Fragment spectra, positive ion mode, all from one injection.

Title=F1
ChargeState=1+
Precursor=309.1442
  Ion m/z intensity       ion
 121.0399         5 C6H5N2O+
 273.1213         9 C15H17N2O3+
 291.1330       100 C15H19N2O4+
 292.1367        18
 309.1437        84 precursor
END
Likely formula C15H20N2O5 ([M+H]+, ion C15H21N2O5+). Estimated probability 0.83. tR 3.3 min.

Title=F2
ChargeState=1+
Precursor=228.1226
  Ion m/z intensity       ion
 105.0335        16  C7H5O+
 149.0588       100 C9H9O2+
 150.0642         8
 211.0955        41 C11H15O4+
 212.0997         6
END
Ion formula C11H18NO4+; adduct and structure open. Class: Benzene and substituted derivatives. Estimated probability 1.00. tR 3.4 min.

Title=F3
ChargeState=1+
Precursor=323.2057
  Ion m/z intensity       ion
 103.0741         8 C5H11O2+
 117.0911         6 C6H13O2+
 131.0701       100 C6H11O3+
 132.0736         6
 143.1084         4
 173.1177         4
 175.1336         5 C9H19O3+
 189.1111         8 C9H17O4+
 190.1154         5
 193.1384         3
 305.1887         3
 309.2254         5
 323.2044        17 precursor
END
Likely formula C15H30O7 ([M+H]+, ion C15H31O7+). Estimated probability 0.94. tR 3.4 min.
Possible structures for C15H30O7 [M+H]+ (probability): CC(O)COC(C)COC(C)COC(C)COC(C)C(=O)O (in silico), p=15% | CC(O)COC(C)COC(C)COC(C)COCCC(=O)O, p=3% | none of these, p=82%

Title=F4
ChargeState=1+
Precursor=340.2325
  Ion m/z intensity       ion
 103.0759         6 C5H11O2+
 117.0911         9 C6H13O2+
 131.0700        90 C6H11O3+
 132.0724         8
 149.0798         3
 175.1314         4
 181.0476         6
 189.1115        14
 247.1549         8 C12H23O5+
 271.1503         5
 305.1929         3
 323.2055       100 C15H31O7+
 324.2094        18
 338.1988         5
END
Likely formula C15H30O7 ([M+NH4]+, ion C15H34NO7+). Estimated probability 0.95. tR 3.5 min.
Possible structures for C15H30O7 [M+NH4]+ (probability): CC(O)COC(C)COC(C)COC(C)COC(C)C(=O)O (in silico), p=19% | none of these, p=81%

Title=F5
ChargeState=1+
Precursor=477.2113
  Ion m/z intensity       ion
 197.0585         3
 211.0747        11 C14H11O2+
 219.0789         3
 223.0750        16 C15H11O2+
 224.0753         4
 226.0906         3
 233.0943         6 C17H13O+
 237.0903        17 C16H13O2+
 238.0992         4
 251.1060        10 C17H15O2+
 251.1600         4
 261.1286         7 C19H17O+
 267.1203         3
 279.1382        73 C19H19O2+
 280.1410        16
 297.1475       100 C19H21O3+
 298.1523        22
 315.1599         9 C19H23O4+
END
Likely formula C25H32O9 ([M+H]+, ion C25H33O9+). Estimated probability 0.97. tR 3.5 min.

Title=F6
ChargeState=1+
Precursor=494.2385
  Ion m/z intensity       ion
 151.0392        87 C8H7O3+
 169.0488        14 C8H9O4+
 185.0808        23 C9H13O4+
 199.0719         7
 211.0761         6 C14H11O2+
 223.0763        17 C15H11O2+
 237.0936        15
 238.0948         8
 251.1605         6
 261.1254         7 C19H17O+
 279.1371        45
 280.1418        14
 295.0815        15 C14H15O7+
 297.1492       100 C19H21O3+
 298.1504        16
 313.0938        18 C14H17O8+
 315.1590        26 C19H23O4+
 316.1608         7
END
Likely formula C25H32O9 ([M+NH4]+, ion C25H36NO9+). Estimated probability 0.98. tR 3.5 min.

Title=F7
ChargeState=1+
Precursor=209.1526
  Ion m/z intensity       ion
  93.0701        22   C7H9+
  99.0434        20 C5H7O2+
  99.0781        13
 105.0355        14
 109.1011        28  C8H13+
 111.0788        16
 127.0763        52 C7H11O2+
 127.1095        23
 133.1010        46 C10H13+
 134.1016        12
 149.0579        45
 153.0903       100 C9H13O2+
 167.1405        14
 173.1306        21
 177.0515        13
 191.1415        55 C13H19O+
 193.1378        16
 209.1530        83 precursor
END
Ion formula C13H21O2+; adduct and structure open. Estimated probability 0.99. tR 3.6 min.
Possible structures for C13H20O2 [M+H]+ (probability): CC(=O)C=CC12OC1(C)CCCC2(C)C, p=24% | CC1CC=C2C(C)(C)CC(=O)CC2(C)O1, p=4% | none of these, p=72%

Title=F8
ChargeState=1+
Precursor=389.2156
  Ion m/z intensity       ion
 121.0649         1  C8H9O+
 139.0750         1 C8H11O2+
 149.0581         1
 169.0899         1
 177.0552         2 C10H9O3+
 179.0707         1 C10H11O3+
 193.0510         1
 207.0645         1
 227.1249         1 C10H20NaO4+
 231.1017         1
 237.1151         2
 317.1927         1 C14H30NaO6+
 331.2072        10 C15H32NaO6+
 332.2122         2
 337.2064         1
 369.1319         1
 370.1417         1
 389.2148       100 precursor
END
Likely formula C17H34O8 ([M+Na]+, ion C17H34NaO8+). Another ion of the same compound would help confirm this. Estimated probability 0.92. tR 3.6 min.

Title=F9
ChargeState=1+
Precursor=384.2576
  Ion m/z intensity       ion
 104.1065         4
 117.0561        47
 117.0910        27 C6H13O2+
 175.0961        27 C8H15O4+
 175.1333        15 C9H19O3+
 177.0542         6 C10H9O3+
 183.0979         4
 184.0742         5
 223.1676         4
 233.0456         4
 233.1377        11
 233.1715         8
 251.1419         5
 267.1225         4
 367.2316       100 C17H35O8+
 368.2345        16
 369.2342         4
 384.2543        11 precursor
END
Ion formula C17H38NO8+; adduct and structure open. Estimated probability 0.99. tR 3.6 min.

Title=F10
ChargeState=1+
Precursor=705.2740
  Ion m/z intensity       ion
 137.0606         4 C8H9O2+
 163.0755         3
 177.0899         5 C11H13O2+
 181.0489       100 C9H9O4+
 181.0862         4
 182.0518        18
 199.0594        16 C9H11O5+
 219.1034         8
 221.1199         7
 325.0903         5 C15H17O8+
 343.1013        30 C15H19O9+
 344.1082         4
 345.1709         3
 351.2121         3
END
Ion formula C35H45O15+; adduct and structure open. Class: Lignan glycosides. Estimated probability 1.00. tR 3.7 min.

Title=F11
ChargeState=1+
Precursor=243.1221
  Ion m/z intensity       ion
  99.0071        27 C4H3O3+
  99.0422        20
 119.0853        15  C9H11+
 123.0919        12
 123.1146        19
 127.0752        13 C7H11O2+
 133.1013        21 C10H13+
 139.0742        17 C8H11O2+
 141.0887        14
 151.1079        14
 155.1063        20 C9H15O2+
 179.1050        34
 189.0890        20
 197.1239        17
 207.1008        35 C12H15O3+
 225.1113       100 C12H17O4+
 226.1142        19
 243.1216        61 precursor
END
Ion formula C12H19O5+; adduct and structure open. Estimated probability 0.94. tR 3.7 min.

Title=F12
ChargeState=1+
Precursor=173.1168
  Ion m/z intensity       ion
  85.0288         7 C4H5O2+
  93.0694         4   C7H9+
  95.0854        77  C7H11+
  97.0631         3
  99.0432         5 C5H7O2+
 101.0606         4
 109.0642         4
 109.1012        34  C8H13+
 111.0812         4 C7H11O+
 113.0960        58 C7H13O+
 119.0835         5
 127.1094         4
 131.0734         4
 137.0955        31 C9H13O+
 138.0923         4
 155.1061       100 C9H15O2+
 156.1091         7
 173.1180        12 precursor
END
Likely formula C9H16O3 ([M+H]+, ion C9H17O3+). Estimated probability 0.91. tR 3.7 min.

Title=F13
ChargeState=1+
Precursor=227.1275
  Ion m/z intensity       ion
  93.0699         2   C7H9+
  95.0867         3  C7H11+
 107.0878         4
 119.0867         1
 121.1003         4  C9H13+
 127.1101         2
 135.0792         1 C9H11O+
 135.1167         9 C10H15+
 145.1009         5 C11H13+
 146.1047         2
 149.0596         4 C9H9O2+
 151.1077         2
 163.1108        21 C11H15O+
 164.1130         5
 181.1235         4 C11H17O2+
 209.1168         4 C12H17O3+
 209.1528         4
 227.1267       100 precursor
END
Likely formula C12H18O4 ([M+H]+, ion C12H19O4+). Estimated probability 0.91. tR 3.8 min.

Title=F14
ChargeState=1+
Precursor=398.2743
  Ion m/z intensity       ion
 103.0749        11 C5H11O2+
 117.0922         5 C6H13O2+
 131.0704        85 C6H11O3+
 132.0745         9
 133.0756         3
 149.0810         4
 175.1326         4
 189.1111        28 C9H17O4+
 247.1543        10
 329.1937         3
 381.2488       100 C18H37O8+
 382.2504        17
 383.2506         3
 398.2745         5 precursor
END
Likely formula C18H36O8 ([M+NH4]+, ion C18H40NO8+). Estimated probability 0.96. tR 3.9 min.
Possible structures for C18H36O8 [M+NH4]+ (probability): CC(O)COC(C)COC(C)COC(C)COC(C)COC(C)C(=O)O (in silico), p=14% | CC(O)COC(C)COC(C)COC(C)COC(C)COCCC(=O)O, p=7% | CC(O)COC(C)COC(C)COC(C)C(=O)OC(C)COC(C)CO, p=7% | none of these, p=72%

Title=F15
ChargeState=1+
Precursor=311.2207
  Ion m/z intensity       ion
 119.0835        16
 125.0974        16
 127.0784        15
 127.1125        25 C8H15O+
 155.1052        38
 169.1220        19 C10H17O2+
 175.1479        23 C13H19+
 193.1569        44
 209.1178        21 C12H17O3+
 211.1680       100 C13H23O2+
 275.1997        33 C18H27O2+
 277.1411        14
 291.1971        15
 293.2112        83 C18H29O3+
 294.2151        29
 295.1871        39
 309.2251        38
 311.2214        71 precursor
END
Ion formula C18H31O4+; adduct and structure open. Estimated probability 0.99. tR 3.9 min.

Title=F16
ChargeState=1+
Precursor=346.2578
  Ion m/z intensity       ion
 125.0971        10 C8H13O+
 127.1106        12 C8H15O+
 155.1077        19 C9H15O2+
 193.1611        10
 199.1467         9 C15H19+
 209.1490        11
 211.1656        11
 227.1307         9
 257.1916        13 C18H25O+
 275.2003        13 C18H27O2+
 276.2010         9
 291.1995        11
 293.2099        37 C18H29O3+
 309.2023        16
 311.2208       100 C18H31O4+
 312.2203        24
 327.1761        16
 346.2558        13 precursor
END
Likely formula C18H32O5 ([M+NH4]+, ion C18H36NO5+). Estimated probability 0.93. tR 3.9 min.

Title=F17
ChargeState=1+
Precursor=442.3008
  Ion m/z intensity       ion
 117.0549        91 C5H9O3+
 117.0899        28 C6H13O2+
 135.0638         5 C5H11O4+
 135.1037         5
 175.0962        42 C8H15O4+
 175.1329        23 C9H19O3+
 193.1290         8
 233.1370        21 C11H21O5+
 233.1748        18 C12H25O4+
 291.1808         8
 301.1054         8
 309.1877         5
 407.2494         5
 425.2745       100 C20H41O9+
 426.2820        24
 440.2363         7
 440.2764         6
 442.3004        23 precursor
END
Likely formula C20H40O9 ([M+NH4]+, ion C20H44NO9+). Estimated probability 0.94. tR 4.0 min.
Possible structures for C20H40O9 [M+NH4]+ (probability): CC(O)COC(C)COC(C)COC(C)COC(C)COC(C)COCC(=O)O (in silico), p=15% | CC(CO)OCC(C)OCC(C)OCC(C)OCC(C)OCC(C)OCC(=O)O (in silico), p=5% | none of these, p=80%

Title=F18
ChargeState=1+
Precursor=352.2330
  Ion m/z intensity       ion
  99.0799        33 C6H11O+
 101.0600        14 C5H9O2+
 101.0961        13 C6H13O+
 103.0382        13 C4H7O3+
 115.0752         8 C6H11O2+
 117.0924         8
 157.1228        82 C9H17O2+
 161.0808         8 C7H13O4+
 207.1311         5
 215.1623        11 C12H23O3+
 219.1180         8
 237.1363         7
 293.1714         8
 333.2047         9
 335.2065       100 C16H31O7+
 336.2115        12
 350.2103         7
 352.2284        43
END
Likely formula C16H30O7 ([M+NH4]+, ion C16H34NO7+). Estimated probability 0.94. tR 4.1 min.

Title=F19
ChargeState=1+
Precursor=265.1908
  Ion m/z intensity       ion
  93.0710        14   C7H9+
  95.0877        11
  98.0957        10 C6H12N+
 105.0693         9   C8H9+
 110.0977        30
 131.0856        11 C10H11+
 145.1021        20 C11H13+
 153.1039        27
 161.1310        17
 187.1482        74 C14H19+
 188.1525        15
 205.0857        13
 205.1589        50 C14H21O+
 222.1854        98 C14H24NO+
 223.1864        18
 247.1816        14 C15H23N2O+
 248.1830        10
 265.1911       100 precursor
END
Ion formula C15H25N2O2+; adduct and structure open. Estimated probability 0.99. tR 4.1 min.

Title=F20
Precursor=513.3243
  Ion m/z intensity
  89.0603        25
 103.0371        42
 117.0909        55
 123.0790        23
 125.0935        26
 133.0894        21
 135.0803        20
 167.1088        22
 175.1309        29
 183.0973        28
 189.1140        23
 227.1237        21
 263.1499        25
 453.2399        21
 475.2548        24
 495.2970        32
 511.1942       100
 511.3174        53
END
Unassigned. tR 4.1 min.

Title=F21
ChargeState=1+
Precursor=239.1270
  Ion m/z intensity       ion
 105.0329        30  C7H5O+
 163.0750       100 C10H11O2+
 164.0778        10
END
Likely formula C13H18O4 ([M+H]+, ion C13H19O4+). Class: Benzene and substituted derivatives. Estimated probability 1.00. tR 4.2 min.
Possible structures for C13H18O4 [M+H]+ (probability): 1-(2-hydroxypropoxy)propan-2-yl benzoate, CC(O)COCC(C)OC(=O)c1ccccc1, p=30% | 3-(3-hydroxypropoxy)propyl benzoate, O=C(OCCCOCCCO)c1ccccc1, p=12% | 2-(2-hydroxypropoxy)propyl benzoate, CC(O)COC(C)COC(=O)c1ccccc1, p=6% | 1-(1-hydroxypropan-2-yloxy)propan-2-yl benzoate, CC(CO)OCC(C)OC(=O)c1ccccc1, p=6% | 2-(1-hydroxypropan-2-yloxy)propyl benzoate, CC(CO)OC(C)COC(=O)c1ccccc1, p=3% | none of these, p=43%

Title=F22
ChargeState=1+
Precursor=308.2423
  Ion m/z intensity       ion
  99.0807        19 C6H11O+
 115.0749         3
 117.0909         5 C6H13O2+
 157.1210        39 C9H17O2+
 291.2159       100 C15H31O5+
 292.2214        17
END
Likely formula C15H30O5 ([M+NH4]+, ion C15H34NO5+). Estimated probability 0.92. tR 4.3 min.
Possible structures for C15H30O5 [M+NH4]+ (probability): C=CCOCC(C)OCC(C)OCC(C)OCC(C)O, p=14% | none of these, p=86%

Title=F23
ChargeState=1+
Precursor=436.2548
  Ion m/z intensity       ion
 111.0825         7
 117.0892         6
 125.0976         6
 131.0697        24 C6H11O3+
 157.0846         8 C8H13O3+
 175.0936         6
 189.1113        27 C9H17O4+
 209.0821         6 C11H13O4+
 213.1113        25 C11H17O4+
 227.1266        52 C12H19O4+
 231.1252        24 C14H17NO2+•
 245.1382        28 C12H21O5+
 246.1403        14
 383.2062        19 C20H31O7+
 401.2158       100 C20H33O8+
 402.2180        30
 417.2581        12
 434.2409         6
END
Ion formula C20H38NO9+; adduct and structure open. Class: Glycerolipids. Estimated probability 0.99. tR 4.3 min.

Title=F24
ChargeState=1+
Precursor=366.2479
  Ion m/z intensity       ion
  99.0802        27 C6H11O+
 101.0990         7
 115.0735        11
 117.0917        10 C6H13O2+
 157.1219       100 C9H17O2+
 158.1263        12
 175.1310        12
 193.1089         7
 215.1631        28 C12H23O3+
 216.1681         6
 223.0957         7
 251.1453         8
 335.0935         6
 346.1700         6
 349.2206        94 C17H33O7+
 349.2678         7
 350.2241        20
 366.2507        24 precursor
END
Likely formula C17H32O7 ([M+NH4]+, ion C17H36NO7+). Estimated probability 0.93. tR 4.5 min.

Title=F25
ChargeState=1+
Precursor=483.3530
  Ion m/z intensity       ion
  99.0813         4
 101.0962         4
 115.0737         7
 117.0908       100 C6H13O2+
 118.0950         6
 135.1020         3
 137.0591         3
 175.1322        74 C9H19O3+
 176.1354         7
 233.1744        41 C12H25O4+
 234.1759         4
 251.1864         7 C12H27O5+
 291.2137        12
 309.2278        14 C15H33O6+
 481.2456         9
 483.3524        59 precursor
END
PPG (8), CC(O)COC(C)COC(C)COC(C)COC(C)COC(C)COC(C)COC(C)CO or a close isomer (C24H50O9, [M+H]+). Class: Organooxygen compounds. Estimated probability 0.90. tR 4.6 min.
Possible structures for C24H50O9 [M+H]+ (probability): PPG (8), CC(O)COC(C)COC(C)COC(C)COC(C)COC(C)COC(C)COC(C)CO, p=46% | CC(O)COC(C)COC(C)COC(C)COCC(C)OCC(C)OCC(C)OCC(C)O, p=6% | OCCCOCCCOCCCOCCCOCCCOCCCOCCCOCCCO, p=6% | none of these, p=42%

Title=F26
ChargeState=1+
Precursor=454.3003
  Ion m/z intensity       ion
  99.0785        12
 103.0398         7 C4H7O3+
 107.0884         4
 115.0721         6
 157.1219        77 C9H17O2+
 175.1299         5
 205.1061        10 C9H17O5+
 215.1645        19 C12H23O3+
 216.1624         5
 227.1256         6
 243.0650         5
 263.1474         8 C12H23O6+
 267.1608         5
 437.2736        32 C21H41O9+
 438.2804         7
 452.2305         6
 452.2677         7
 454.3015       100 precursor
END
Likely formula C21H40O9 ([M+NH4]+, ion C21H44NO9+). Estimated probability 0.93. tR 4.6 min.

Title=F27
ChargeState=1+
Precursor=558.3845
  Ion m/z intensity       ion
 117.0547        70 C5H9O3+
 117.0920        31 C6H13O2+
 155.1089         5
 175.0970        14 C8H15O4+
 175.1311        21
 176.1364         6
 227.1620         6
 233.1395        15 C11H21O5+
 233.1738        15 C12H25O4+
 291.1807         9 C14H27O6+
 291.2189         7 C18H29NO2+•
 507.3629         5
 525.3434         4
 541.3579        62 C26H53O11+
 542.3604        34
 543.3695         6
 556.3607         6
 558.3842       100 precursor
END
Likely formula C26H52O11 ([M+NH4]+, ion C26H56NO11+). Estimated probability 0.96. tR 4.7 min.

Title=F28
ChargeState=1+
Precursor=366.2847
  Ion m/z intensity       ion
  99.0805        17 C6H11O+
 117.0917        11 C6H13O2+
 157.1214        49 C9H17O2+
 175.1330         6 C9H19O3+
 215.1630         7
 216.1649         3
 233.1723         4
 349.2584       100 C18H37O6+
 350.2599        17
 351.2661         3
 366.2828         8 precursor
END
Likely formula C18H36O6 ([M+NH4]+, ion C18H40NO6+). Estimated probability 0.98. tR 4.7 min.
Possible structures for C18H36O6 [M+NH4]+ (probability): CC1COC(C)COC(C)COC(C)COC(C)COC(C)CO1, p=9% | 1,5,9,13,17,21-hexaoxacyclotetracosane, C1COCCCOCCCOCCCOCCCOCCCOC1, p=4% | C=CCOCC(C)OCC(C)OCC(C)OCC(C)OCC(C)O, p=3% | none of these, p=84%

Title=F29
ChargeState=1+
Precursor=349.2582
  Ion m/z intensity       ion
  81.0699         4   C6H9+
  99.0801        54 C6H11O+
 100.0835         4
 101.0959         5 C6H13O+
 113.0577         5
 115.0751         6 C6H11O2+
 117.0916        13 C6H13O2+
 157.1219       100 C9H17O2+
 158.1239         9
 175.1306        15
 215.1636        11 C12H23O3+
 233.1731         5 C12H25O4+
 273.2017         3
 349.2580        44 precursor
END
Ion formula C18H37O6+; adduct and structure open. Estimated probability 0.95. tR 4.8 min.

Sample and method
Organism listed for the study: Homo sapiens
Instrument: maXis
Study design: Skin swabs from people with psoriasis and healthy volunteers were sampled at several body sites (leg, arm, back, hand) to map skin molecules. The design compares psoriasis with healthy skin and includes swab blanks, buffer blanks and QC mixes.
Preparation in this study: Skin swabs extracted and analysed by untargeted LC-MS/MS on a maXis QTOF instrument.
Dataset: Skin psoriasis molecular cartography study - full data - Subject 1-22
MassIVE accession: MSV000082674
